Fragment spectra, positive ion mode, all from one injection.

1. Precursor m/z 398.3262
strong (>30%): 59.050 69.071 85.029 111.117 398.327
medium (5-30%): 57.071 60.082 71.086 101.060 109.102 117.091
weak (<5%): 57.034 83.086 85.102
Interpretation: Lipid: CAR 16:1 (C23H43NO4, [M+H]+). The chain is known only by its carbons and double bonds. Retention 944 s.
Peaks:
  57.071 = C4H9+
  59.050 = C3H7O+
  60.082 = C3H10N+
  69.071 = C5H9+
  71.086 = C5H11+
  85.029 = C4H5O2+
  85.102 = C6H13+
  101.060 = C5H9O2+
  109.102 = C8H13+
  111.117 = C8H15+
  117.091 = C6H13O2+
  398.327 = C23H44NO4+ precursor

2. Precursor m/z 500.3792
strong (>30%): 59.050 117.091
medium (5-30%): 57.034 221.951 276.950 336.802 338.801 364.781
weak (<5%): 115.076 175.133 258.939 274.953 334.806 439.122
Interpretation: [M+NH4]+ of C24H50O9: PPG (8), CC(O)COC(C)COC(C)COC(C)COC(C)COC(C)COC(C)COC(C)CO, or an isomer much like it. Likely class: Organooxygen compounds. Estimated probability 0.97. Retention 944 s.
Peaks:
  57.034 = C3H5O+
  59.050 = C3H7O+
  115.076 = C6H11O2+
  117.091 = C6H13O2+
  175.133 = C9H19O3+
Possible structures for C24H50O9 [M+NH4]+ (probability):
  0.40 PPG (8), CC(O)COC(C)COC(C)COC(C)COC(C)COC(C)COC(C)COC(C)CO
  0.10 CC(O)COC(C)COC(C)COC(C)COCC(C)OCC(C)OCC(C)OCC(C)O
  0.50 something else

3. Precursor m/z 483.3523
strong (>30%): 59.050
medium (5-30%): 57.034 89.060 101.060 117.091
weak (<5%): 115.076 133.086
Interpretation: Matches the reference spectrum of PPG (8). Formula C24H50O9, ion [M+H]+, structure CC(O)COC(C)COC(C)COC(C)COC(C)COC(C)COC(C)COC(C)CO. (Organooxygen compounds). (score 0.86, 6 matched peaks). Retention 946 s.
Peaks:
  57.034 = C3H5O+
  59.050 = C3H7O+
  115.076 = C6H11O2+
  117.091 = C6H13O2+

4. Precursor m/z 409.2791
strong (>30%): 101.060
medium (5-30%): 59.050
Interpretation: The ion is C20H41O8+. Estimated probability 0.92. Retention 947 s.
Peaks:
  59.050 = C3H7O+
  101.060 = C5H9O2+
Possible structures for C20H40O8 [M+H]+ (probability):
  0.11 CC(=O)OCC(C)OCC(C)OCC(C)OCC(C)OCC(C)OCC(C)O (in silico)
  0.08 CC(=O)OC(C)COC(C)COC(C)COC(C)COC(C)COC(C)CO (in silico)
  0.81 something else

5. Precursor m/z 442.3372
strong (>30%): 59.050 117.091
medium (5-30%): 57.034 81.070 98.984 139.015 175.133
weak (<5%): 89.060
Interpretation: [M+NH4]+ of C21H44O8: PPG (7), CC(O)COC(C)COC(C)COC(C)COC(C)COC(C)COC(C)CO, or an isomer much like it. Likely class: Organooxygen compounds. Estimated probability 0.92. Retention 948 s.
Peaks:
  57.034 = C3H5O+
  59.050 = C3H7O+
  81.070 = C6H9+
  117.091 = C6H13O2+
  175.133 = C9H19O3+
Possible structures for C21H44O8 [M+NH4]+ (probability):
  0.33 PPG (7), CC(O)COC(C)COC(C)COC(C)COC(C)COC(C)COC(C)CO
  0.06 CC(O)COCC(C)OCC(C)OCC(C)OCC(C)OCC(C)OCC(C)O
  0.61 something else

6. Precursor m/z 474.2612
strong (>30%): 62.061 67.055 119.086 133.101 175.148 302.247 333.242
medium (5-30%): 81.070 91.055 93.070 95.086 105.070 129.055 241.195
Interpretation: LPE 18:4, C23H40NO7P, [M+H]+; lysophosphatidylethanolamine by its class-specific fragments. Retention 949 s.
Peaks:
  62.061 = C2H8NO+
  67.055 = C5H7+
  81.070 = C6H9+
  91.055 = C7H7+
  93.070 = C7H9+
  95.086 = C7H11+
  105.070 = C8H9+
  119.086 = C9H11+
  129.055 = C6H9O3+
  133.101 = C10H13+
  175.148 = C13H19+
  241.195 = C18H25+

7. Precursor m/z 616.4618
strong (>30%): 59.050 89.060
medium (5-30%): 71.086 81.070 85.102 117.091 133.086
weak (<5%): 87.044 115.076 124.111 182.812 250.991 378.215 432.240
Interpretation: [M+NH4]+ of C30H62O11: PPG (10), CC(O)COC(C)COC(C)COC(C)COC(C)COC(C)COC(C)COC(C)COC(C)COC(C)CO, or an isomer much like it. Likely class: Organooxygen compounds. Estimated probability 0.94. Retention 949 s.
Peaks:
  59.050 = C3H7O+
  71.086 = C5H11+
  81.070 = C6H9+
  85.102 = C6H13+
  87.044 = C4H7O2+
  89.060 = C4H9O2+
  115.076 = C6H11O2+
  117.091 = C6H13O2+
  133.086 = C6H13O3+
Possible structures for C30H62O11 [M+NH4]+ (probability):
  0.34 PPG (10), CC(O)COC(C)COC(C)COC(C)COC(C)COC(C)COC(C)COC(C)COC(C)COC(C)CO
  0.66 something else

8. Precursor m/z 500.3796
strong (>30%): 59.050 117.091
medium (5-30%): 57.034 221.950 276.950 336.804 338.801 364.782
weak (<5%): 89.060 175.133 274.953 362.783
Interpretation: [M+NH4]+ of C24H50O9: PPG (8), CC(O)COC(C)COC(C)COC(C)COC(C)COC(C)COC(C)COC(C)CO, or an isomer much like it. Likely class: Organooxygen compounds. Estimated probability 0.97. Retention 951 s.
Peaks:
  57.034 = C3H5O+
  59.050 = C3H7O+
  117.091 = C6H13O2+
Possible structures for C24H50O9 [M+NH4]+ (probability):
  0.40 PPG (8), CC(O)COC(C)COC(C)COC(C)COC(C)COC(C)COC(C)COC(C)CO
  0.10 CC(O)COC(C)COC(C)COC(C)COCC(C)OCC(C)OCC(C)OCC(C)O
  0.50 something else

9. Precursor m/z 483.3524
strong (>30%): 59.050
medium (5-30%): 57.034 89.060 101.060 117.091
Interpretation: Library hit: PPG (8); C24H50O9; [M+H]+; O(CC(C)OCC(C)OCC(C)OCC(C)OCC(C)OCC(C)OCC(C)O)C(C)CO. Belongs to Organooxygen compounds. Retention 951 s.
Peaks:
  57.034 = C3H5O+
  59.050 = C3H7O+
  117.091 = C6H13O2+

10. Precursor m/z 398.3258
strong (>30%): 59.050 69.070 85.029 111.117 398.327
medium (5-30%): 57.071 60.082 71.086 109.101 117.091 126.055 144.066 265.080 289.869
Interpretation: The ion is C23H44NO4+. Likely class: Fatty Acyls. Estimated probability 1.00. Retention 954 s.
Peaks:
  57.071 = C4H9+
  59.050 = C3H7O+
  60.082 = C3H10N+
  69.070 = C5H9+
  71.086 = C5H11+
  85.029 = C4H5O2+
  109.101 = C8H13+
  111.117 = C8H15+
  117.091 = C6H13O2+
  126.055 = C6H8NO2+
  144.066 = C6H10NO3+
  398.327 = C23H44NO4+ precursor

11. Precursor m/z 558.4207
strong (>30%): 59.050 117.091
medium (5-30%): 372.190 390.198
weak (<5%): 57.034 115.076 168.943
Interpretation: [M+NH4]+ of C27H56O10: PPG (9), CC(O)COC(C)COC(C)COC(C)COC(C)COC(C)COC(C)COC(C)COC(C)CO, or an isomer much like it. Likely class: Organooxygen compounds. Estimated probability 0.92. Retention 954 s.
Peaks:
  57.034 = C3H5O+
  59.050 = C3H7O+
  115.076 = C6H11O2+
  117.091 = C6H13O2+
Possible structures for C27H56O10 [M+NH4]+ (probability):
  0.48 PPG (9), CC(O)COC(C)COC(C)COC(C)COC(C)COC(C)COC(C)COC(C)COC(C)CO
  0.52 something else

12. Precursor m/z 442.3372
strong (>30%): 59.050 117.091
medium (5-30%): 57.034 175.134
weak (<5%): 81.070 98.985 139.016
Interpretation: [M+NH4]+ of C21H44O8: PPG (7), CC(O)COC(C)COC(C)COC(C)COC(C)COC(C)COC(C)CO, or an isomer much like it. Likely class: Organooxygen compounds. Estimated probability 0.92. Retention 954 s.
Peaks:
  57.034 = C3H5O+
  59.050 = C3H7O+
  117.091 = C6H13O2+
  175.134 = C9H19O3+
Possible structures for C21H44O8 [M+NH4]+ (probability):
  0.34 PPG (7), CC(O)COC(C)COC(C)COC(C)COC(C)COC(C)COC(C)CO
  0.06 CC(O)COCC(C)OCC(C)OCC(C)OCC(C)OCC(C)OCC(C)O
  0.60 something else

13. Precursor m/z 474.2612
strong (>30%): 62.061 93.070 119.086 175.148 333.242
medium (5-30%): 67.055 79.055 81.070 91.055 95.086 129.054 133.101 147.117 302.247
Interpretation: Lipid: LPE 18:4 (C23H40NO7P, [M+H]+). The chain is known only by its carbons and double bonds. Retention 955 s.
Peaks:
  62.061 = C2H8NO+
  67.055 = C5H7+
  79.055 = C6H7+
  81.070 = C6H9+
  91.055 = C7H7+
  93.070 = C7H9+
  95.086 = C7H11+
  119.086 = C9H11+
  129.054 = C6H9O3+
  133.101 = C10H13+
  147.117 = C11H15+
  175.148 = C13H19+

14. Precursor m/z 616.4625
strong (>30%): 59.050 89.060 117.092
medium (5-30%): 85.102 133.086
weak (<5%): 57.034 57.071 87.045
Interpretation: [M+NH4]+ of C30H62O11: PPG (10), CC(O)COC(C)COC(C)COC(C)COC(C)COC(C)COC(C)COC(C)COC(C)COC(C)CO, or an isomer much like it. Likely class: Organooxygen compounds. Estimated probability 0.96. Retention 956 s.
Peaks:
  57.034 = C3H5O+
  57.071 = C4H9+
  59.050 = C3H7O+
  85.102 = C6H13+
  87.045 = C4H7O2+
  89.060 = C4H9O2+
  117.092 = C6H13O2+
  133.086 = C6H13O3+
Possible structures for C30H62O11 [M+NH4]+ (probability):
  0.34 PPG (10), CC(O)COC(C)COC(C)COC(C)COC(C)COC(C)COC(C)COC(C)COC(C)COC(C)CO
  0.66 something else

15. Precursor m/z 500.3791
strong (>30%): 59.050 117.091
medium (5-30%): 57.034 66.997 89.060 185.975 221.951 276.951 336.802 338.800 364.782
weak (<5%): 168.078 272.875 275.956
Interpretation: [M+NH4]+ of C24H50O9: PPG (8), CC(O)COC(C)COC(C)COC(C)COC(C)COC(C)COC(C)COC(C)CO, or an isomer much like it. Likely class: Organooxygen compounds. Estimated probability 0.96. Retention 956 s.
Peaks:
  57.034 = C3H5O+
  59.050 = C3H7O+
  89.060 = C4H9O2+
  117.091 = C6H13O2+
Possible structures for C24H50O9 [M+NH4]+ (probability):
  0.40 PPG (8), CC(O)COC(C)COC(C)COC(C)COC(C)COC(C)COC(C)COC(C)CO
  0.10 CC(O)COC(C)COC(C)COC(C)COCC(C)OCC(C)OCC(C)OCC(C)O
  0.50 something else

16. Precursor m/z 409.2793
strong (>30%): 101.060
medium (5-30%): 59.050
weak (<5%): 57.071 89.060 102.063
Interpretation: The ion is C20H41O8+. Estimated probability 0.92. Retention 956 s.
Peaks:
  59.050 = C3H7O+
  101.060 = C5H9O2+
Possible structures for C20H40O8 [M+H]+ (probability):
  0.11 CC(=O)OCC(C)OCC(C)OCC(C)OCC(C)OCC(C)OCC(C)O (in silico)
  0.08 CC(=O)OC(C)COC(C)COC(C)COC(C)COC(C)COC(C)CO (in silico)
  0.81 something else

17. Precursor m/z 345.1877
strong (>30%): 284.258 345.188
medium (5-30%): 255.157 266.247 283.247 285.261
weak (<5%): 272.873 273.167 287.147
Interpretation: Not annotated. Retention 959 s.

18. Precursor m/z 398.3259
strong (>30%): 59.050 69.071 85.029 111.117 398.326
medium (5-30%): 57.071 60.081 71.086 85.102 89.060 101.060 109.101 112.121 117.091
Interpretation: The ion is C23H44NO4+. Likely class: Fatty Acyls. Estimated probability 1.00. Retention 960 s.
Peaks:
  57.071 = C4H9+
  59.050 = C3H7O+
  60.081 = C3H10N+
  69.071 = C5H9+
  71.086 = C5H11+
  85.029 = C4H5O2+
  85.102 = C6H13+
  101.060 = C5H9O2+
  109.101 = C8H13+
  111.117 = C8H15+
  117.091 = C6H13O2+
  398.326 = C23H44NO4+ precursor

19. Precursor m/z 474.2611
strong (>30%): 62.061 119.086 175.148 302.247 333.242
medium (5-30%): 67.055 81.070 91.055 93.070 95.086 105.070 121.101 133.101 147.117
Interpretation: [M+H]+ of LPE 18:4, C23H40NO7P (rule-based lipid annotation). The chain is known only by its carbons and double bonds. Retention 960 s.
Peaks:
  62.061 = C2H8NO+
  67.055 = C5H7+
  81.070 = C6H9+
  91.055 = C7H7+
  93.070 = C7H9+
  95.086 = C7H11+
  105.070 = C8H9+
  119.086 = C9H11+
  121.101 = C9H13+
  133.101 = C10H13+
  147.117 = C11H15+
  175.148 = C13H19+

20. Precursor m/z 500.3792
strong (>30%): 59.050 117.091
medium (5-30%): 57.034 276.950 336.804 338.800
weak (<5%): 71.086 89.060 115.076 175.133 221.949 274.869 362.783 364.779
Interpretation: [M+NH4]+ of C24H50O9: PPG (8), CC(O)COC(C)COC(C)COC(C)COC(C)COC(C)COC(C)COC(C)CO, or an isomer much like it. Likely class: Organooxygen compounds. Estimated probability 0.97. Retention 962 s.
Peaks:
  57.034 = C3H5O+
  59.050 = C3H7O+
  71.086 = C5H11+
  117.091 = C6H13O2+
Possible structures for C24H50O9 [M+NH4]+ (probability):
  0.40 PPG (8), CC(O)COC(C)COC(C)COC(C)COC(C)COC(C)COC(C)COC(C)CO
  0.10 CC(O)COC(C)COC(C)COC(C)COCC(C)OCC(C)OCC(C)OCC(C)O
  0.50 something else

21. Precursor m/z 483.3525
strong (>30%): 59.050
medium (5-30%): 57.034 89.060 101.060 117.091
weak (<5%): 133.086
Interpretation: Neutral formula C24H50O9 ([M+H]+); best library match PPG (8), SMILES C(OC(C)COC(C)COC(C)COC(C)COC(C)COC(C)CO)C(C)OCC(C)O. Compound class: Organooxygen compounds. Retention 963 s.
Peaks:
  57.034 = C3H5O+
  59.050 = C3H7O+
  117.091 = C6H13O2+

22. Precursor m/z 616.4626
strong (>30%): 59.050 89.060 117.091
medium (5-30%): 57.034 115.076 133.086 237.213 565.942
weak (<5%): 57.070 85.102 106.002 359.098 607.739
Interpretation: [M+NH4]+ of C30H62O11: PPG (10), CC(O)COC(C)COC(C)COC(C)COC(C)COC(C)COC(C)COC(C)COC(C)COC(C)CO, or an isomer much like it. Likely class: Organooxygen compounds. Estimated probability 0.95. Retention 965 s.
Peaks:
  57.034 = C3H5O+
  57.070 = C4H9+
  59.050 = C3H7O+
  89.060 = C4H9O2+
  115.076 = C6H11O2+
  117.091 = C6H13O2+
  133.086 = C6H13O3+
Possible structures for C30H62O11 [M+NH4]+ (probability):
  0.34 PPG (10), CC(O)COC(C)COC(C)COC(C)COC(C)COC(C)COC(C)COC(C)COC(C)COC(C)CO
  0.66 something else

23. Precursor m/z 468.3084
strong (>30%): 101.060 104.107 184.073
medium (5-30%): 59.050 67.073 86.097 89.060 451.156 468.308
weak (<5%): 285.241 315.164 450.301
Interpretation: Level 3: LPC 14:0 | C22H46NO7P | [M+H]+. Branching and the place of the chain on the backbone are not determined. Retention 965 s.
Peaks:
  59.050 = C3H7O+
  86.097 = C5H12N+
  89.060 = C4H9O2+
  101.060 = C5H9O2+
  104.107 = C5H14NO+
  184.073 = C5H15NO4P+
  468.308 = C22H47NO7P+ precursor

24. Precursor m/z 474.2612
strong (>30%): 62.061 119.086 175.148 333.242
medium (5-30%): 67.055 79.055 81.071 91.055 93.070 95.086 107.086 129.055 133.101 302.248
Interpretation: Fragments are those of a lysophosphatidylethanolamine. Mass fits LPE 18:4, C23H40NO7P, as [M+H]+. Retention 966 s.
Peaks:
  62.061 = C2H8NO+
  67.055 = C5H7+
  79.055 = C6H7+
  81.071 = C6H9+
  91.055 = C7H7+
  93.070 = C7H9+
  95.086 = C7H11+
  107.086 = C8H11+
  119.086 = C9H11+
  129.055 = C6H9O3+
  133.101 = C10H13+
  175.148 = C13H19+
  302.248 = C20H32NO+
  333.242 = C21H33O3+

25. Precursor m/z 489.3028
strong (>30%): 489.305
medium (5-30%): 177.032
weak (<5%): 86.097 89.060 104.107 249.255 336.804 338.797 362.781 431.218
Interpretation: Likely formula C23H46O9 ([M+Na]+, ion C23H46NaO9+). This ion alone may not settle the call. Estimated probability 0.90. Retention 966 s.
Peaks:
  89.060 = C4H9O2+
  489.305 = C23H46NaO9+ precursor

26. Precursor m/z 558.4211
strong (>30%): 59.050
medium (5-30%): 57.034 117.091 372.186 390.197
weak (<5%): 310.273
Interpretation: [M+NH4]+ of C27H56O10: PPG (9), CC(O)COC(C)COC(C)COC(C)COC(C)COC(C)COC(C)COC(C)COC(C)CO, or an isomer much like it. Likely class: Organooxygen compounds. Estimated probability 0.91. Retention 967 s.
Peaks:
  57.034 = C3H5O+
  59.050 = C3H7O+
  117.091 = C6H13O2+
Possible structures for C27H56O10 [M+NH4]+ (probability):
  0.48 PPG (9), CC(O)COC(C)COC(C)COC(C)COC(C)COC(C)COC(C)COC(C)COC(C)CO
  0.52 something else

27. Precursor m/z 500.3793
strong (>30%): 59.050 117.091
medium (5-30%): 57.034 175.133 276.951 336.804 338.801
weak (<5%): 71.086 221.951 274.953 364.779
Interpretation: [M+NH4]+ of C24H50O9: PPG (8), CC(O)COC(C)COC(C)COC(C)COC(C)COC(C)COC(C)COC(C)CO, or an isomer much like it. Likely class: Organooxygen compounds. Estimated probability 0.97. Retention 968 s.
Peaks:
  57.034 = C3H5O+
  59.050 = C3H7O+
  117.091 = C6H13O2+
  175.133 = C9H19O3+
Possible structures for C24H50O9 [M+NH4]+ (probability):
  0.40 PPG (8), CC(O)COC(C)COC(C)COC(C)COC(C)COC(C)COC(C)COC(C)CO
  0.10 CC(O)COC(C)COC(C)COC(C)COCC(C)OCC(C)OCC(C)OCC(C)O
  0.50 something else

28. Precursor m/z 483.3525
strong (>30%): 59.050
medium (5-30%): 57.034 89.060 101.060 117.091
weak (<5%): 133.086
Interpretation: PPG (8), C24H50O9, [M+H]+, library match (level 2). SMILES CC(O)COC(C)COC(C)COC(C)COC(C)COC(C)COC(C)COC(C)CO. Belongs to Organic oxygen compounds > Organooxygen compounds. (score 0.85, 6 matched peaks). Retention 969 s.
Peaks:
  57.034 = C3H5O+
  59.050 = C3H7O+
  117.091 = C6H13O2+

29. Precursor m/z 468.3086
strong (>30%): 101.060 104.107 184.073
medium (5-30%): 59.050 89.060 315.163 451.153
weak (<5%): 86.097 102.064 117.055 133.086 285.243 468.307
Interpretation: Lipid: LPC 14:0 (C22H46NO7P, [M+H]+). Branching and the place of the chain on the backbone are not determined. Retention 971 s.
Peaks:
  59.050 = C3H7O+
  86.097 = C5H12N+
  89.060 = C4H9O2+
  101.060 = C5H9O2+
  104.107 = C5H14NO+
  184.073 = C5H15NO4P+
  468.307 = C22H47NO7P+ precursor

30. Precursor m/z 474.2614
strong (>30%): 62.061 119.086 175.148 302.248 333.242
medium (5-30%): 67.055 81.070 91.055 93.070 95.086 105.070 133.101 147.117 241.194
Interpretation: Fragments are those of a lysophosphatidylethanolamine. Mass fits LPE 18:4, C23H40NO7P, as [M+H]+. Retention 971 s.
Peaks:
  62.061 = C2H8NO+
  67.055 = C5H7+
  81.070 = C6H9+
  91.055 = C7H7+
  93.070 = C7H9+
  95.086 = C7H11+
  105.070 = C8H9+
  119.086 = C9H11+
  133.101 = C10H13+
  147.117 = C11H15+
  175.148 = C13H19+
  302.248 = C20H32NO+

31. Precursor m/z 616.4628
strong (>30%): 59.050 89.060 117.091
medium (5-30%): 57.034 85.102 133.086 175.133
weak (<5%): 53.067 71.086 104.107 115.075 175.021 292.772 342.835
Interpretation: [M+NH4]+ of C30H62O11: PPG (10), CC(O)COC(C)COC(C)COC(C)COC(C)COC(C)COC(C)COC(C)COC(C)COC(C)CO, or an isomer much like it. Likely class: Organooxygen compounds. Estimated probability 0.95. Retention 972 s.
Peaks:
  57.034 = C3H5O+
  59.050 = C3H7O+
  71.086 = C5H11+
  85.102 = C6H13+
  89.060 = C4H9O2+
  115.075 = C6H11O2+
  117.091 = C6H13O2+
  133.086 = C6H13O3+
  175.133 = C9H19O3+
Possible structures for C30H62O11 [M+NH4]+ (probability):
  0.34 PPG (10), CC(O)COC(C)COC(C)COC(C)COC(C)COC(C)COC(C)COC(C)COC(C)COC(C)CO
  0.66 something else

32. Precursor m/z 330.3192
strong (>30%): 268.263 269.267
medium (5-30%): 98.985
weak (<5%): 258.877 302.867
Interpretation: Not annotated. Retention 972 s.

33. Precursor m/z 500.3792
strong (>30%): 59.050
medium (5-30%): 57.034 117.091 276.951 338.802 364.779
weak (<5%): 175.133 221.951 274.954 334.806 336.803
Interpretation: [M+NH4]+ of C24H50O9: PPG (8), CC(O)COC(C)COC(C)COC(C)COC(C)COC(C)COC(C)COC(C)CO, or an isomer much like it. Likely class: Organooxygen compounds. Estimated probability 0.97. Retention 974 s.
Peaks:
  57.034 = C3H5O+
  59.050 = C3H7O+
  117.091 = C6H13O2+
  175.133 = C9H19O3+
Possible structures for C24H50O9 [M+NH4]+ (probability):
  0.40 PPG (8), CC(O)COC(C)COC(C)COC(C)COC(C)COC(C)COC(C)COC(C)CO
  0.10 CC(O)COC(C)COC(C)COC(C)COCC(C)OCC(C)OCC(C)OCC(C)O
  0.50 something else

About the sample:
Organism: Bathymodiolus brooksi
Mass spectrometer: Q Exactive
Preparation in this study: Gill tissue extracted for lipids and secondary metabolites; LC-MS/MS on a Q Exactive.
Material: gill tissue
Title: Bathymodiolus comp
Accession: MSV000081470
